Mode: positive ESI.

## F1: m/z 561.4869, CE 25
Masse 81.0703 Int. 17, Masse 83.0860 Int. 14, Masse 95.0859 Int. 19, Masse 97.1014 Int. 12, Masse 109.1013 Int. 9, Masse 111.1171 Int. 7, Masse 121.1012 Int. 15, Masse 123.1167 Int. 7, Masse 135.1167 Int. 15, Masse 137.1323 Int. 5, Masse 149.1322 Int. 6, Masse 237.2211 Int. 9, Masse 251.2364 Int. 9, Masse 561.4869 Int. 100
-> Ion formula C36H65O4+; adduct and structure open. Class: Glycerolipids. Observed at 16.2 min.
Annotated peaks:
81.0703 C6H9+
83.0860 C6H11+
95.0859 C7H11+
97.1014 C7H13+
109.1013 C8H13+
111.1171 C8H15+
121.1012 C9H13+
123.1167 C9H15+
135.1167 C10H15+
137.1323 C10H17+
149.1322 C11H17+
237.2211 C16H29O+
251.2364 C17H31O+
561.4869 C36H65O4+ (precursor)

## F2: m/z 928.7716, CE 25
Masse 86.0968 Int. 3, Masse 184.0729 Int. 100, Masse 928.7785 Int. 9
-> Lipid PC 46:1 (C54H106NO8P, [M+H]+); chains and positions are not fixed. Observed at 16.3 min.
Annotated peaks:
184.0729 C5H15NO4P+
928.7785 C54H107NO8P+ (precursor)

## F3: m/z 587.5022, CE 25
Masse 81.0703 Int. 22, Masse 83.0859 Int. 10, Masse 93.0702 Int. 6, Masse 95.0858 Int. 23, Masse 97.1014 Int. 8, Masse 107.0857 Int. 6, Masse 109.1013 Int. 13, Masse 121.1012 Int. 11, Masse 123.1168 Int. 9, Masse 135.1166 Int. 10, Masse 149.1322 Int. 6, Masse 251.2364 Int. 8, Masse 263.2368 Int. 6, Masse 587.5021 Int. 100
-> Ion formula C38H67O4+; adduct and structure open. Class: Glycerolipids. Observed at 16.3 min.
Annotated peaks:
81.0703 C6H9+
83.0859 C6H11+
93.0702 C7H9+
95.0858 C7H11+
97.1014 C7H13+
107.0857 C8H11+
109.1013 C8H13+
121.1012 C9H13+
123.1168 C9H15+
135.1166 C10H15+
149.1322 C11H17+
251.2364 C17H31O+
263.2368 C18H31O+
587.5021 C38H67O4+ (precursor)

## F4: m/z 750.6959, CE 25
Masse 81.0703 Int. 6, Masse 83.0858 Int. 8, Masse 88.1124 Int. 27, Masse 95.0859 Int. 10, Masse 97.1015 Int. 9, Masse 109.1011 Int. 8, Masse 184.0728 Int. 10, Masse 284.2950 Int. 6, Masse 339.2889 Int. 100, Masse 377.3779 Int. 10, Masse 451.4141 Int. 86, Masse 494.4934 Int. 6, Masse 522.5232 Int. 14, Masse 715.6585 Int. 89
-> Ion formula C47H92NO5+; adduct and structure open. Class: Glycerolipids. Observed at 16.3 min.
Annotated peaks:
81.0703 C6H9+
83.0858 C6H11+
95.0859 C7H11+
97.1015 C7H13+
109.1011 C8H13+
284.2950 C18H38NO+
339.2889 C21H39O3+
377.3779 C26H49O+
451.4141 C29H55O3+
494.4934 C32H64NO2+
522.5232 C34H68NO2+
715.6585 C47H87O4+

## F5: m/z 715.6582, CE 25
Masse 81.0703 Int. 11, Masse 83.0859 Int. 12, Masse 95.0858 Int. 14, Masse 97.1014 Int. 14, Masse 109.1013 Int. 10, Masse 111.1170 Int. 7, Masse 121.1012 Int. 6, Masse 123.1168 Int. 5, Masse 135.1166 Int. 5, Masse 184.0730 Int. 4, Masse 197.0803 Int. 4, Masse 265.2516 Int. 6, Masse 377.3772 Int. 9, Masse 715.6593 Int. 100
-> Ion C47H87O4+, likely [M+H-H2O]+ of C47H88O5; structure open. Class: Glycerolipids. Observed at 16.3 min.
Annotated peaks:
81.0703 C6H9+
83.0859 C6H11+
95.0858 C7H11+
97.1014 C7H13+
109.1013 C8H13+
111.1170 C8H15+
121.1012 C9H13+
123.1168 C9H15+
135.1166 C10H15+
184.0730 C9H12O4+•
197.0803 C10H13O4+
377.3772 C26H49O+
715.6593 C47H87O4+ (precursor)

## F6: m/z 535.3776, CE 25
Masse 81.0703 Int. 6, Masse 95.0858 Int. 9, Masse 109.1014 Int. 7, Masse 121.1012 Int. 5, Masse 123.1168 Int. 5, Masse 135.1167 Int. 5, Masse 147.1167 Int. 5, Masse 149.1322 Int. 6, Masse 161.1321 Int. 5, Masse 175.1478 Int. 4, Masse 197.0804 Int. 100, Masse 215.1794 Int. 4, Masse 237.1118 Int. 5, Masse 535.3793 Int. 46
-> Ion formula probably C35H51O4+. Observed at 16.4 min.
Annotated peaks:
81.0703 C6H9+
95.0858 C7H11+
109.1014 C8H13+
121.1012 C9H13+
123.1168 C9H15+
135.1167 C10H15+
147.1167 C11H15+
149.1322 C11H17+
161.1321 C12H17+
175.1478 C13H19+
197.0804 C10H13O4+
237.1118 C13H17O4+
535.3793 C35H51O4+ (precursor)

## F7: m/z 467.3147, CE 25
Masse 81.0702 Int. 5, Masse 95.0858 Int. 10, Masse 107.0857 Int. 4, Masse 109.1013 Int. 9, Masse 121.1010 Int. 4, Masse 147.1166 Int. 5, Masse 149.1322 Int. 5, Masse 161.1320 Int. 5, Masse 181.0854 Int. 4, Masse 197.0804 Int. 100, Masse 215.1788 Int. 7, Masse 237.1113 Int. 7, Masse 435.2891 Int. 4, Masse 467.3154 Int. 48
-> Ion formula C30H43O4+; adduct and structure open. Observed at 16.4 min.
Annotated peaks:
81.0702 C6H9+
95.0858 C7H11+
107.0857 C8H11+
109.1013 C8H13+
121.1010 C9H13+
147.1166 C11H15+
149.1322 C11H17+
161.1320 C12H17+
181.0854 C10H13O3+
197.0804 C10H13O4+
215.1788 C16H23+
435.2891 C29H39O3+
467.3154 C30H43O4+ (precursor)

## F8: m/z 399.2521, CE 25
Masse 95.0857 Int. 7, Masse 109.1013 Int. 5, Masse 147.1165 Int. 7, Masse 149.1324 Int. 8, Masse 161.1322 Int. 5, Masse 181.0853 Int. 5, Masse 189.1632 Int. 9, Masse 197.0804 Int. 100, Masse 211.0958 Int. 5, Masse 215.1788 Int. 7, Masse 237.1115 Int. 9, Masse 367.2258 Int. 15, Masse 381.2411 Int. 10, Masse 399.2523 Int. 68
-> Ion formula C25H35O4+; adduct and structure open. Observed at 16.4 min.
Annotated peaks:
95.0857 C7H11+
109.1013 C8H13+
147.1165 C11H15+
149.1324 C11H17+
161.1322 C12H17+
181.0853 C10H13O3+
189.1632 C14H21+
197.0804 C10H13O4+
211.0958 C11H15O4+
215.1788 C16H23+
237.1115 C13H17O4+
367.2258 C24H31O3+
399.2523 C25H35O4+ (precursor)

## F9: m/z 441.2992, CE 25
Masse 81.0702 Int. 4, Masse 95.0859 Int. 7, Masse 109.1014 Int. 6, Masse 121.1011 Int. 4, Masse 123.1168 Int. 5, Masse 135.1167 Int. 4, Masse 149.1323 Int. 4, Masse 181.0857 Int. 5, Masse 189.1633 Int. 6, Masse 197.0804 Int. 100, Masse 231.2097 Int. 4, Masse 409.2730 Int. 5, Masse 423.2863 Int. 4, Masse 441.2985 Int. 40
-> Ion formula probably C28H41O4+. Observed at 16.4 min.
Annotated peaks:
81.0702 C6H9+
95.0859 C7H11+
109.1014 C8H13+
121.1011 C9H13+
123.1168 C9H15+
135.1167 C10H15+
149.1323 C11H17+
181.0857 C10H13O3+
189.1633 C14H21+
197.0804 C10H13O4+
409.2730 C27H37O3+
441.2985 C28H41O4+ (precursor)

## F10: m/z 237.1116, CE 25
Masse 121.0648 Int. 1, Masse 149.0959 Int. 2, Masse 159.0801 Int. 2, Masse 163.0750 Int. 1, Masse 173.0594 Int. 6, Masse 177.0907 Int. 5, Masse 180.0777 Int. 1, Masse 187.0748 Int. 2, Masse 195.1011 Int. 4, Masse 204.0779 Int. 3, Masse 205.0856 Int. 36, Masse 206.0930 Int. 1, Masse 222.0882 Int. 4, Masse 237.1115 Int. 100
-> Ion formula C13H17O4+; adduct and structure open. Class: Benzopyrans. Observed at 16.4 min.
Annotated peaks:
121.0648 C8H9O+
149.0959 C10H13O+
159.0801 C11H11O+
173.0594 C11H9O2+
177.0907 C11H13O2+
187.0748 C12H11O2+
195.1011 C11H15O3+
205.0856 C12H13O3+
222.0882 C12H14O4+•
237.1115 C13H17O4+ (precursor)

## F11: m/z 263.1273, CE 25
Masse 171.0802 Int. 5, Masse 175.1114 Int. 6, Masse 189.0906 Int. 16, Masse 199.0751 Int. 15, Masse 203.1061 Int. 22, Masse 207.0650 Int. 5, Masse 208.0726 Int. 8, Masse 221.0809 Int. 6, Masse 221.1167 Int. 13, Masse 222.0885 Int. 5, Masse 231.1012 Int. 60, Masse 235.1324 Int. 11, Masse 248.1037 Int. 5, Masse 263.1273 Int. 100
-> Ion formula C15H19O4+; adduct and structure open. Class: Prenol lipids. Observed at 16.4 min.
Annotated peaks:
171.0802 C12H11O+
175.1114 C12H15O+
189.0906 C12H13O2+
199.0751 C13H11O2+
203.1061 C13H15O2+
207.0650 C11H11O4+
208.0726 C11H12O4+•
221.0809 C12H13O4+
221.1167 C13H17O3+
231.1012 C14H15O3+
235.1324 C14H19O3+
263.1273 C15H19O4+ (precursor)

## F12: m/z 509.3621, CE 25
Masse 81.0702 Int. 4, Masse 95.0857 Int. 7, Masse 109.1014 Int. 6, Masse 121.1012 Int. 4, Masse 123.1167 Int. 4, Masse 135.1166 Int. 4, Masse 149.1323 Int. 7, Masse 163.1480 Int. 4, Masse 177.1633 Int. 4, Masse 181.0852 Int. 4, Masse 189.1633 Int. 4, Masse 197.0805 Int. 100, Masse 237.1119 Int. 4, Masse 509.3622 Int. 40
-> Ion formula probably C33H49O4+. Observed at 16.4 min.
Annotated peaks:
95.0857 C7H11+
109.1014 C8H13+
121.1012 C9H13+
135.1166 C10H15+
149.1323 C11H17+
163.1480 C12H19+
177.1633 C13H21+
197.0805 C10H13O4+
237.1119 C13H17O4+
509.3622 C33H49O4+ (precursor)

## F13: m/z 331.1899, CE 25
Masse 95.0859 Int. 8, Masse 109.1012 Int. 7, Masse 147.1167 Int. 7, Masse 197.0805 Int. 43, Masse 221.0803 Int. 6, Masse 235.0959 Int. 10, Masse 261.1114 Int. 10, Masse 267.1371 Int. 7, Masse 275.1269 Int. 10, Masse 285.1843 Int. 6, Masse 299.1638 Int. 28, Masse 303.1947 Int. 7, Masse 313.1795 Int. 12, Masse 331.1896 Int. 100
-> Ion formula C20H27O4+; adduct and structure open. Observed at 16.4 min.
Annotated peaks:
95.0859 C7H11+
109.1012 C8H13+
147.1167 C11H15+
197.0805 C10H13O4+
221.0803 C12H13O4+
235.0959 C13H15O4+
285.1843 C19H25O2+
299.1638 C19H23O3+
303.1947 C19H27O3+
313.1795 C20H25O3+
331.1896 C20H27O4+ (precursor)

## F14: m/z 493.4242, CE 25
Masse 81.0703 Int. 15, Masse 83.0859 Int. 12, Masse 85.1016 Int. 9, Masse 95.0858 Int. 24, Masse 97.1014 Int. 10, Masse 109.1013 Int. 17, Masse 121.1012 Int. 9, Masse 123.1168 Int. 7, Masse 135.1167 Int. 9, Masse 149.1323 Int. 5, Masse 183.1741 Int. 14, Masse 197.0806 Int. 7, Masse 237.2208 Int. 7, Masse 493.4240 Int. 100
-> Ion formula C31H57O4+; adduct and structure open. Class: Glycerolipids. Observed at 16.4 min.
Annotated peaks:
81.0703 C6H9+
83.0859 C6H11+
85.1016 C6H13+
95.0858 C7H11+
97.1014 C7H13+
109.1013 C8H13+
121.1012 C9H13+
123.1168 C9H15+
135.1167 C10H15+
149.1323 C11H17+
183.1741 C12H23O+
197.0806 C10H13O4+
237.2208 C16H29O+
493.4240 C31H57O4+ (precursor)

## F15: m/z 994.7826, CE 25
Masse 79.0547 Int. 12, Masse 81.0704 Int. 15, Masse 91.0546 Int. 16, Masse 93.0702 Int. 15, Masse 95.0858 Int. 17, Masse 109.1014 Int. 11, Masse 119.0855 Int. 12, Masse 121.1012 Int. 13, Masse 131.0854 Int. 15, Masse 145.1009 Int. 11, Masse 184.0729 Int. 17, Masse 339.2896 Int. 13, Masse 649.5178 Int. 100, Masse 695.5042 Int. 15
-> [M+NH4]+ of TG 62:13, C65H100O6 (rule-based lipid annotation). Observed at 16.4 min.
Annotated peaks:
79.0547 C6H7+
81.0704 C6H9+
91.0546 C7H7+
93.0702 C7H9+
95.0858 C7H11+
109.1014 C8H13+
119.0855 C9H11+
121.1012 C9H13+
131.0854 C10H11+
145.1009 C11H13+
339.2896 C21H39O3+
649.5178 C43H69O4+
695.5042 C47H67O4+

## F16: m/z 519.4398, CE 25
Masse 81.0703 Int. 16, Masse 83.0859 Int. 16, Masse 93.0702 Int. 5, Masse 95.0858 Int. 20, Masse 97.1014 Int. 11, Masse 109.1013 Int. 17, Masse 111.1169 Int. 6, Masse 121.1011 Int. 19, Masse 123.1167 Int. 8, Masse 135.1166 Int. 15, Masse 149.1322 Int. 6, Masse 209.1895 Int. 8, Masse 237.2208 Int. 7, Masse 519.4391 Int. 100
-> Ion formula C33H59O4+; adduct and structure open. Class: Glycerolipids. Observed at 16.5 min.
Annotated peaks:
81.0703 C6H9+
83.0859 C6H11+
93.0702 C7H9+
95.0858 C7H11+
97.1014 C7H13+
109.1013 C8H13+
111.1169 C8H15+
121.1011 C9H13+
123.1167 C9H15+
135.1166 C10H15+
149.1322 C11H17+
209.1895 C14H25O+
237.2208 C16H29O+
519.4391 C33H59O4+ (precursor)

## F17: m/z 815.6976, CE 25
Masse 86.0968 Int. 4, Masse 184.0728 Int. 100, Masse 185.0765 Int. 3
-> Ion C47H96N2O6P+, likely [M+H]+ of C47H95N2O6P; structure open. Observed at 16.5 min.
Annotated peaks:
184.0728 C5H15NO4P+

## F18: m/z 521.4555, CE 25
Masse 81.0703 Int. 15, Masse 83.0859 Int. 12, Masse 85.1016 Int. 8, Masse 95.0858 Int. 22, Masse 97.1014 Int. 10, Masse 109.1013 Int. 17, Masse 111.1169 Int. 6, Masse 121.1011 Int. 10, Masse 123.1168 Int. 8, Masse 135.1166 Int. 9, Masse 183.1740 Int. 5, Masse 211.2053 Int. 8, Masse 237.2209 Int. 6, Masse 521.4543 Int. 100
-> Ion formula C33H61O4+; adduct and structure open. Class: Glycerolipids. Observed at 16.5 min.
Annotated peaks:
81.0703 C6H9+
83.0859 C6H11+
85.1016 C6H13+
95.0858 C7H11+
97.1014 C7H13+
109.1013 C8H13+
111.1169 C8H15+
121.1011 C9H13+
123.1168 C9H15+
135.1166 C10H15+
183.1740 C12H23O+
211.2053 C14H27O+
237.2209 C16H29O+
521.4543 C33H61O4+ (precursor)

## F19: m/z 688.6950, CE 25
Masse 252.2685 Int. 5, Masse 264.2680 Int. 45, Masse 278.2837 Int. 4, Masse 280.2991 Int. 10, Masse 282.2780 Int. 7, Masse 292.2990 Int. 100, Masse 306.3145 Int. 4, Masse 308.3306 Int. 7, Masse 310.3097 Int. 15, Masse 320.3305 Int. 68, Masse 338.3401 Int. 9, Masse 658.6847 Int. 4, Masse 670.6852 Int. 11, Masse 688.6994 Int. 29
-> ceramide; Cer 46:1;O2; C46H91NO3; [M+H-H2O]+. Observed at 16.5 min.
Annotated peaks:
252.2685 C17H34N+
264.2680 C18H34N+
308.3306 C21H42N+
310.3097 C20H40NO+
320.3305 C22H42N+
670.6852 C46H88NO+
688.6994 C46H90NO2+ (precursor)

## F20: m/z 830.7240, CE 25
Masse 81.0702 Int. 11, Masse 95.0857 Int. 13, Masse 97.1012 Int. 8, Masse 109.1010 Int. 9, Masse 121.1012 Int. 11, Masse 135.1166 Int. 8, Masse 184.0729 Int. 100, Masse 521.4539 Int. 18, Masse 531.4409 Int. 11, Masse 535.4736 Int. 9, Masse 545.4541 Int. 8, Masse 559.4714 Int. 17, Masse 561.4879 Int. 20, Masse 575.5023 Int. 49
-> [M+NH4]+ of TG 49:4, C52H92O6 (rule-based lipid annotation). Only the total of carbons and double bonds is known. Observed at 16.5 min.
Annotated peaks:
81.0702 C6H9+
95.0857 C7H11+
97.1012 C7H13+
109.1010 C8H13+
121.1012 C9H13+
135.1166 C10H15+
531.4409 C34H59O4+
535.4736 C34H63O4+
559.4714 C36H63O4+
561.4879 C36H65O4+
575.5023 C37H67O4+

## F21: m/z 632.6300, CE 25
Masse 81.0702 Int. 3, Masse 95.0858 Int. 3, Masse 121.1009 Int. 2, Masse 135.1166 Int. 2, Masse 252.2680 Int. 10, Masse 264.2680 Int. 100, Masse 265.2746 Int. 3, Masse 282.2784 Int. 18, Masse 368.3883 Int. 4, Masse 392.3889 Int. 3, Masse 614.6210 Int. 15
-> Lipid: Cer 18:1;O2/24:0 (C42H83NO3, [M+H-H2O]+). Observed at 16.5 min.
Annotated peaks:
252.2680 C17H34N+
264.2680 C18H34N+

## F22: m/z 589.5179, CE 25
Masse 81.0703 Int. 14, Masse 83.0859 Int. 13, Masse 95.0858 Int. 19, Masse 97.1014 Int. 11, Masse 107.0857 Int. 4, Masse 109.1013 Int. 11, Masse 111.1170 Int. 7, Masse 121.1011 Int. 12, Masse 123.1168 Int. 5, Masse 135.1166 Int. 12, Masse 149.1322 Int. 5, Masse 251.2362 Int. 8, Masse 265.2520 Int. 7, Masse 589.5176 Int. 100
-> Ion formula C38H69O4+; adduct and structure open. Observed at 16.6 min.
Annotated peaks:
81.0703 C6H9+
83.0859 C6H11+
95.0858 C7H11+
97.1014 C7H13+
107.0857 C8H11+
109.1013 C8H13+
111.1170 C8H15+
121.1011 C9H13+
123.1168 C9H15+
135.1166 C10H15+
149.1322 C11H17+
251.2362 C17H31O+
265.2520 C18H33O+
589.5176 C38H69O4+ (precursor)

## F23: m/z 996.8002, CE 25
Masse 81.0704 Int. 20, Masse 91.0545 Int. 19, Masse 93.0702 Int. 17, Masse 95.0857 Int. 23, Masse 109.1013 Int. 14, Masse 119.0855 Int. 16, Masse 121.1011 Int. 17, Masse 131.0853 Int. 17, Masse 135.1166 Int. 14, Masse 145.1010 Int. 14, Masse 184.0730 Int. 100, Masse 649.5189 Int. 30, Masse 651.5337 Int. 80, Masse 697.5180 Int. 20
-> triacylglycerol; TG 62:12; C65H102O6; [M+NH4]+. Observed at 16.6 min.
Annotated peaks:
81.0704 C6H9+
91.0545 C7H7+
93.0702 C7H9+
95.0857 C7H11+
109.1013 C8H13+
119.0855 C9H11+
121.1011 C9H13+
131.0853 C10H11+
135.1166 C10H15+
145.1010 C11H13+
649.5189 C43H69O4+
651.5337 C43H71O4+
697.5180 C47H69O4+

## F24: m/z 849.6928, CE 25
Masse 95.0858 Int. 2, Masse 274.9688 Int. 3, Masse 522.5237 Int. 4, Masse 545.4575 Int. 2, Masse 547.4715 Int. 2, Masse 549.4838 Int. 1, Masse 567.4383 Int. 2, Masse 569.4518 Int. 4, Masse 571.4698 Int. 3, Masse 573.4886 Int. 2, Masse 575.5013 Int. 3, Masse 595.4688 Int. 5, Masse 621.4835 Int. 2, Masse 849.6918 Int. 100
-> Ion formula probably C53H94NaO6+. Observed at 16.6 min.
Annotated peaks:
95.0858 C7H11+
545.4575 C35H61O4+
567.4383 C35H60NaO4+
571.4698 C35H64NaO4+
573.4886 C37H65O4+
575.5013 C35H68NaO4+
595.4688 C37H64NaO4+
849.6918 C53H94NaO6+ (precursor)

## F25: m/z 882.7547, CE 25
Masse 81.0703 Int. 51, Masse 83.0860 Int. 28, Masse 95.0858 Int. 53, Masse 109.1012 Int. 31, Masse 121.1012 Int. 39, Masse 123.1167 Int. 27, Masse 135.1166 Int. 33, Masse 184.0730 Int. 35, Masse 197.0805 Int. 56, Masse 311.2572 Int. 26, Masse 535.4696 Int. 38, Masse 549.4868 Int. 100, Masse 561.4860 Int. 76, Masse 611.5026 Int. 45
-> triacylglycerol; TG 53:6; C56H96O6; [M+NH4]+. Observed at 16.7 min.
Annotated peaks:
81.0703 C6H9+
83.0860 C6H11+
95.0858 C7H11+
109.1012 C8H13+
121.1012 C9H13+
123.1167 C9H15+
135.1166 C10H15+
197.0805 C10H13O4+
549.4868 C35H65O4+
611.5026 C40H67O4+

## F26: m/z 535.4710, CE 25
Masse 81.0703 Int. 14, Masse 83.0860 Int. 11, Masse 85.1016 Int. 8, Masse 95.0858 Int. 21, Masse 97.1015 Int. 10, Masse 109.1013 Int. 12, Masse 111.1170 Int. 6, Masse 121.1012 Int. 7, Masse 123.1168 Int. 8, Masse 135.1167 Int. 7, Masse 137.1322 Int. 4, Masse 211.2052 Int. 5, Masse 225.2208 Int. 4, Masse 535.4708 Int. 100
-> Ion formula C34H63O4+; adduct and structure open. Class: Glycerolipids. Observed at 16.7 min.
Annotated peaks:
81.0703 C6H9+
83.0860 C6H11+
85.1016 C6H13+
95.0858 C7H11+
97.1015 C7H13+
109.1013 C8H13+
111.1170 C8H15+
121.1012 C9H13+
123.1168 C9H15+
135.1167 C10H15+
137.1322 C10H17+
211.2052 C14H27O+
225.2208 C15H29O+
535.4708 C34H63O4+ (precursor)

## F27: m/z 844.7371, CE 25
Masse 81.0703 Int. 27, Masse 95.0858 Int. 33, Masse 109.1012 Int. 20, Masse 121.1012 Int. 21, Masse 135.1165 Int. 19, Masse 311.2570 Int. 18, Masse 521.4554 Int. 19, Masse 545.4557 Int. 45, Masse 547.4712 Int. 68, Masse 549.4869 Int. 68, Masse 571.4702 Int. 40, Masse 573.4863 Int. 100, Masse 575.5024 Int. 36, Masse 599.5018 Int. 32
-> Lipid: TG 50:4 (C53H94O6, [M+NH4]+). Observed at 16.7 min.
Annotated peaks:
81.0703 C6H9+
95.0858 C7H11+
109.1012 C8H13+
121.1012 C9H13+
135.1165 C10H15+
521.4554 C33H61O4+
545.4557 C35H61O4+
547.4712 C35H63O4+
549.4869 C35H65O4+
573.4863 C37H65O4+
575.5024 C37H67O4+

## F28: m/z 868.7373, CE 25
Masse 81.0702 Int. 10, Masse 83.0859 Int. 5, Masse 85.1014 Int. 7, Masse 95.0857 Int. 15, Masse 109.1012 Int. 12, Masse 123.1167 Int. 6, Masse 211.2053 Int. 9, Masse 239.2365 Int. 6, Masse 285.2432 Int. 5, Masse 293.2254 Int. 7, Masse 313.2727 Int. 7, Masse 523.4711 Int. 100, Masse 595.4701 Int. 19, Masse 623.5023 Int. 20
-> Ion formula probably C55H98NO6+. Observed at 16.7 min.
Annotated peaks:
81.0702 C6H9+
83.0859 C6H11+
85.1014 C6H13+
95.0857 C7H11+
109.1012 C8H13+
123.1167 C9H15+
211.2053 C14H27O+
239.2365 C16H31O+
285.2432 C17H33O3+
523.4711 C33H63O4+
623.5023 C41H67O4+

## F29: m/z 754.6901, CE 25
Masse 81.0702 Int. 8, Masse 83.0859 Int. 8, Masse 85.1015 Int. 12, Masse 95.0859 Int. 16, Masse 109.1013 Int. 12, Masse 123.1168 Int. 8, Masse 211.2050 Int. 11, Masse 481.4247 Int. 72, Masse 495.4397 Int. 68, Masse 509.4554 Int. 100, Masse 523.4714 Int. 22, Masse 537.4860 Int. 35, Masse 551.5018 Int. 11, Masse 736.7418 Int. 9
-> Level 3: TG 43:0 | C46H88O6 | [M+NH4]+. Observed at 16.7 min.
Annotated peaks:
81.0702 C6H9+
83.0859 C6H11+
85.1015 C6H13+
95.0859 C7H11+
109.1013 C8H13+
123.1168 C9H15+
211.2050 C14H27O+
481.4247 C30H57O4+
495.4397 C31H59O4+
509.4554 C32H61O4+
523.4714 C33H63O4+

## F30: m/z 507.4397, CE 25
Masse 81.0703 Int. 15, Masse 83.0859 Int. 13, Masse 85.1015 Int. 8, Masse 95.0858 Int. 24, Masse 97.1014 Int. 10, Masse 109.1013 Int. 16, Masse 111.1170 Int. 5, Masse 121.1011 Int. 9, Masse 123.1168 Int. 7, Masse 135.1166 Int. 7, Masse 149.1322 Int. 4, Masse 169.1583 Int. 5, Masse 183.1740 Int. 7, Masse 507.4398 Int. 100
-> Ion formula C32H59O4+; adduct and structure open. Observed at 16.7 min.
Annotated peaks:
81.0703 C6H9+
83.0859 C6H11+
85.1015 C6H13+
95.0858 C7H11+
97.1014 C7H13+
109.1013 C8H13+
111.1170 C8H15+
121.1011 C9H13+
123.1168 C9H15+
135.1166 C10H15+
149.1322 C11H17+
169.1583 C11H21O+
183.1740 C12H23O+
507.4398 C32H59O4+ (precursor)

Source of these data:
Source: Homo sapiens
Instrument: ABI Sciex 6600 TripleTOF
Strain: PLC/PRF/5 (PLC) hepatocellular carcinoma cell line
Genotype: wild type
Material: Cultured cells
Run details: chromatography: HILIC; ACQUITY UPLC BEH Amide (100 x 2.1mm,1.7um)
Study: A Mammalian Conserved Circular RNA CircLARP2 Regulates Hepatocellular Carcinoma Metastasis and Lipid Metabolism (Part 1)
